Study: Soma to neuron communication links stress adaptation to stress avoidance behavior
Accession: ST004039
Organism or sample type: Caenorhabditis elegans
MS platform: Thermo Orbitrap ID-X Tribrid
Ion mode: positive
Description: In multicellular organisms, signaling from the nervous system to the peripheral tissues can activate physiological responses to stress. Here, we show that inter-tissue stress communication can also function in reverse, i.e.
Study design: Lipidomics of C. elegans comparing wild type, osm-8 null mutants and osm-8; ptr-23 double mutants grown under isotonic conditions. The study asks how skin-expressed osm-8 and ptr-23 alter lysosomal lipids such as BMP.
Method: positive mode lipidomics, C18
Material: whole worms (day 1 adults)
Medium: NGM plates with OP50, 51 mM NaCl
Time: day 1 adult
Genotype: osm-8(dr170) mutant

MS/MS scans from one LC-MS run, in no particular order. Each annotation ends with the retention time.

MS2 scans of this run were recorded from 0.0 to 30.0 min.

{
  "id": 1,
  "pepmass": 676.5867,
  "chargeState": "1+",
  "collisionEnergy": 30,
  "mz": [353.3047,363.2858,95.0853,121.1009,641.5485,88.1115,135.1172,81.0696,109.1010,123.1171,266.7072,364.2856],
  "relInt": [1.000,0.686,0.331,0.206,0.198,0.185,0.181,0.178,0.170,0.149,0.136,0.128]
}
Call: Ion C42H78NO5+, likely [M+NH4]+ of C42H74O5; structure open. Class: Glycerolipids. RT = 17.27 min.
Fragment ions: 641.5485 = C42H73O4+ (loss of H2O + NH3); 353.3047 = C22H41O3+; 135.1172 = C10H15+; 123.1171 = C9H15+; 121.1009 = C9H13+; 109.1010 = C8H13+; 95.0853 = C7H11+; 81.0696 = C6H9+

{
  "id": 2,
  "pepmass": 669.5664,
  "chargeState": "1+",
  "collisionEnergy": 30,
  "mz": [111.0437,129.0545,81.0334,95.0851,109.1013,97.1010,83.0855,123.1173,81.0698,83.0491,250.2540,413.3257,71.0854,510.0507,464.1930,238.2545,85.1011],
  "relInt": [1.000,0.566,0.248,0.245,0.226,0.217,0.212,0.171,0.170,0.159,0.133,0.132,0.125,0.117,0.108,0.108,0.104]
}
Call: Ion C40H77O7+, likely [M+H]+ of C40H76O7; structure open. RT = 17.30 min.
Fragment ions: 413.3257 = C24H45O5+; 129.0545 = C6H9O3+; 123.1173 = C9H15+; 111.0437 = C6H7O2+; 109.1013 = C8H13+; 97.1010 = C7H13+; 95.0851 = C7H11+; 85.1011 = C6H13+; 83.0855 = C6H11+; 83.0491 = C5H7O+; 81.0698 = C6H9+; 81.0334 = C5H5O+; 71.0854 = C5H11+

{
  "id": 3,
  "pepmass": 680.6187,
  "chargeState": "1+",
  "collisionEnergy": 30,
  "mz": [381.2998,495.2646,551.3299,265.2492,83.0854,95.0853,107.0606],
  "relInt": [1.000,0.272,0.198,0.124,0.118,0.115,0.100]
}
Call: Tentative composition C42H82NO5+. RT = 17.83 min.
Fragment ions: 381.2998 = C23H41O4+; 95.0853 = C7H11+; 83.0854 = C6H11+

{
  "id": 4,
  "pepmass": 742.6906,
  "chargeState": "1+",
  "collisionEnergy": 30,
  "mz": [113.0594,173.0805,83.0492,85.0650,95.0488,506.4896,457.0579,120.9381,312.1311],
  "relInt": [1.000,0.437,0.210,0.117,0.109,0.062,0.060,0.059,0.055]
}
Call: Ion C45H92NO6+; neutral C45H88O6, RDBE 2; structure open. RT = 17.32 min.
Fragment ions: 173.0805 = C8H13O4+; 113.0594 = C6H9O2+; 95.0488 = C6H7O+; 85.0650 = C5H9O+; 83.0492 = C5H7O+

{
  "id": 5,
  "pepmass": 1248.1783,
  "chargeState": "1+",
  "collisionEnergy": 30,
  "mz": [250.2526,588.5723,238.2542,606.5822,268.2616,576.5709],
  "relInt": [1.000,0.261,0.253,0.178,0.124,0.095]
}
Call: Composition C78H155N2O8+; not identified further. RT = 17.22 min.
Fragment ions: 250.2526 = C17H32N+

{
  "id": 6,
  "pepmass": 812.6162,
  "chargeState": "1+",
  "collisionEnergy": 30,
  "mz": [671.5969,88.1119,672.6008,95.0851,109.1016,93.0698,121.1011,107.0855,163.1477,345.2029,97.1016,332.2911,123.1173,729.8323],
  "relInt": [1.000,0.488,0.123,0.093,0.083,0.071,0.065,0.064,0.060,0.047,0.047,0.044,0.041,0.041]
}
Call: Fragments are those of a phosphatidylethanolamine. Mass fits PE 41:3, C46H86NO8P, as [M+H]+. RT = 17.20 min.
Fragment ions: 671.5969 = C44H79O4+ (loss of C2H8NO4P); 345.2029 = C14H34O7P+; 163.1477 = C12H19+; 123.1173 = C9H15+; 121.1011 = C9H13+; 109.1016 = C8H13+; 107.0855 = C8H11+; 97.1016 = C7H13+; 95.0851 = C7H11+; 93.0698 = C7H9+; 88.1119 = C5H14N+

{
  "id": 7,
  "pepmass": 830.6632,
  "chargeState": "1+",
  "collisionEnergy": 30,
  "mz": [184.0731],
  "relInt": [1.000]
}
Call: Lipid PC 39:1 (C47H92NO8P, [M+H]+); chains and positions are not fixed. RT = 17.42 min.
Fragment ions: 184.0731 = C5H15NO4P+

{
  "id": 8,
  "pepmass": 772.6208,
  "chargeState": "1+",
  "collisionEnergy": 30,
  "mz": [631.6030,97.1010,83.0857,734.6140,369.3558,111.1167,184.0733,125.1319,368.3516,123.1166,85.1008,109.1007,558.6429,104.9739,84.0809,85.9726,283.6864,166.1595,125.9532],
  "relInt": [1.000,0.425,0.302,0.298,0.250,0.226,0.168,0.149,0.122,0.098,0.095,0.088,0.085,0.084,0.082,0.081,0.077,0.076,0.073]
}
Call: Composition C44H87NO7P+; not identified further. Class: Glycerophospholipids. RT = 17.52 min.
Fragment ions: 631.6030 = C42H79O3+ (loss of C2H8NO4P); 368.3516 = C23H46NO2+; 184.0733 = C5H15NO4P+; 166.1595 = C11H20N+; 125.1319 = C9H17+; 123.1166 = C9H15+; 111.1167 = C8H15+; 109.1007 = C8H13+; 104.9739 = C2H2O3P+; 97.1010 = C7H13+; 85.1008 = C6H13+; 84.0809 = C5H10N+; 83.0857 = C6H11+

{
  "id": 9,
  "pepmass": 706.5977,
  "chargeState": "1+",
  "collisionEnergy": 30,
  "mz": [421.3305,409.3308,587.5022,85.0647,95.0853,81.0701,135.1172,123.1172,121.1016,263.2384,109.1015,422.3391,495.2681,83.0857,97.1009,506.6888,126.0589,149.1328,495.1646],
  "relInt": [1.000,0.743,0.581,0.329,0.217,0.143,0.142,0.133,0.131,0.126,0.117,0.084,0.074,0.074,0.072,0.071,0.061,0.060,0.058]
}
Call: Tentative composition C43H80NO6+. RT = 18.09 min.
Fragment ions: 587.5022 = C38H67O4+ (loss of C5H13NO2); 421.3305 = C26H45O4+; 409.3308 = C25H45O4+; 149.1328 = C11H17+; 135.1172 = C10H15+; 123.1172 = C9H15+; 121.1016 = C9H13+; 109.1015 = C8H13+; 97.1009 = C7H13+; 95.0853 = C7H11+; 85.0647 = C5H9O+; 83.0857 = C6H11+; 81.0701 = C6H9+

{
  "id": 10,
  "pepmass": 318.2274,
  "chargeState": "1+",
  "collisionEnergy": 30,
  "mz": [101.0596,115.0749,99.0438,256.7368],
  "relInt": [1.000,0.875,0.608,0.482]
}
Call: Composition C16H32NO5+; not identified further. RT = 17.23 min.
Fragment ions: 115.0749 = C6H11O2+; 101.0596 = C5H9O2+; 99.0438 = C5H7O2+

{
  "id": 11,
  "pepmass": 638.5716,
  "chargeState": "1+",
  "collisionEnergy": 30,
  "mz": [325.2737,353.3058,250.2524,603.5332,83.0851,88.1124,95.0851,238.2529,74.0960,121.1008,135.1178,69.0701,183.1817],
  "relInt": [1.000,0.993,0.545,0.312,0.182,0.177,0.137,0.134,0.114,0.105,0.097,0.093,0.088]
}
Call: Composition C39H76NO5+; not identified further. Class: Glycerolipids. RT = 17.52 min.
Fragment ions: 603.5332 = C39H71O4+ (loss of H2O + NH3); 325.2737 = C20H37O3+; 250.2524 = C17H32N+; 238.2529 = C16H32N+; 121.1008 = C9H13+; 95.0851 = C7H11+; 83.0851 = C6H11+; 69.0701 = C5H9+

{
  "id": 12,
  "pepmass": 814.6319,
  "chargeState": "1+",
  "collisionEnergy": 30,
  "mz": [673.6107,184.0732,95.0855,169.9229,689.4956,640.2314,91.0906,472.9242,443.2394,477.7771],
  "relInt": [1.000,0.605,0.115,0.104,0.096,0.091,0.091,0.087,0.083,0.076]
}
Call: Composition C46H89NO8P+; not identified further. Class: Glycerophospholipids. RT = 17.99 min.
Fragment ions: 673.6107 = C44H81O4+ (loss of C2H8NO4P); 184.0732 = C5H15NO4P+; 95.0855 = C7H11+

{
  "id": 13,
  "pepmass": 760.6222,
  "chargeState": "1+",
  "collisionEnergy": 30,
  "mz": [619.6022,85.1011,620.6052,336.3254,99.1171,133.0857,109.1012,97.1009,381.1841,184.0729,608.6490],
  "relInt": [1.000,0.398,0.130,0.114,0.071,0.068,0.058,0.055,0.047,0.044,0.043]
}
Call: Ion C43H87NO7P+, likely [M+H]+ of C43H86NO7P; structure open. Class: Glycerophospholipids. RT = 17.87 min.
Fragment ions: 619.6022 = C41H79O3+ (loss of C2H8NO4P); 336.3254 = C22H42NO+; 184.0729 = C5H15NO4P+; 109.1012 = C8H13+; 99.1171 = C7H15+; 97.1009 = C7H13+; 85.1011 = C6H13+

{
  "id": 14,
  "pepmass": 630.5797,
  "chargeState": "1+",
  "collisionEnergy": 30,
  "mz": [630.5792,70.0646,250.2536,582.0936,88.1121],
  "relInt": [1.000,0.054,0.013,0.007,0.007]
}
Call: Lipid Cer 39:1;O2 (C39H77NO3, [M+Na]+); chains and positions are not fixed. Another ion of the same compound would help confirm this. RT = 17.74 min.
Fragment ions: 630.5792 = C39H77NNaO3+ precursor; 88.1121 = C5H14N+; 70.0646 = C4H8N+

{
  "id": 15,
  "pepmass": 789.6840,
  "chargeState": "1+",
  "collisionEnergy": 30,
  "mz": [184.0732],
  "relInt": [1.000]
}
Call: sphingomyelin; SM 40:0;O2; C45H93N2O6P; [M+H]+. RT = 17.20 min.
Fragment ions: 184.0732 = C5H15NO4P+

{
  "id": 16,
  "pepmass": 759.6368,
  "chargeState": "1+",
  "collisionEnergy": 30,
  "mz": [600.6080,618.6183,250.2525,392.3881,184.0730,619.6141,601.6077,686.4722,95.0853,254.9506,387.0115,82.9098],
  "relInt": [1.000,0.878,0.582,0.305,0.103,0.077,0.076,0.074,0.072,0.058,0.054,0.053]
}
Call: Composition C43H88N2O6P+; not identified further. Class: Organic phosphoric acids and derivatives. RT = 17.50 min.
Fragment ions: 619.6141 = C40H79N2O2+ (loss of C3H9O4P); 618.6183 = C41H80NO2+ (loss of C2H8NO4P); 600.6080 = C41H78NO+ (loss of C2H10NO5P); 392.3881 = C26H50NO+; 250.2525 = C17H32N+; 184.0730 = C5H15NO4P+; 95.0853 = C7H11+

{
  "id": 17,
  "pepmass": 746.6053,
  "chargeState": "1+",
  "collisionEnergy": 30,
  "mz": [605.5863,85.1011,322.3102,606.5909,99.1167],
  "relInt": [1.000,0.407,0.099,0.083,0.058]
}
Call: Composition C42H85NO7P+; not identified further. Class: Glycerophospholipids. RT = 17.60 min.
Fragment ions: 605.5863 = C40H77O3+ (loss of C2H8NO4P); 322.3102 = C21H40NO+; 99.1167 = C7H15+; 85.1011 = C6H13+
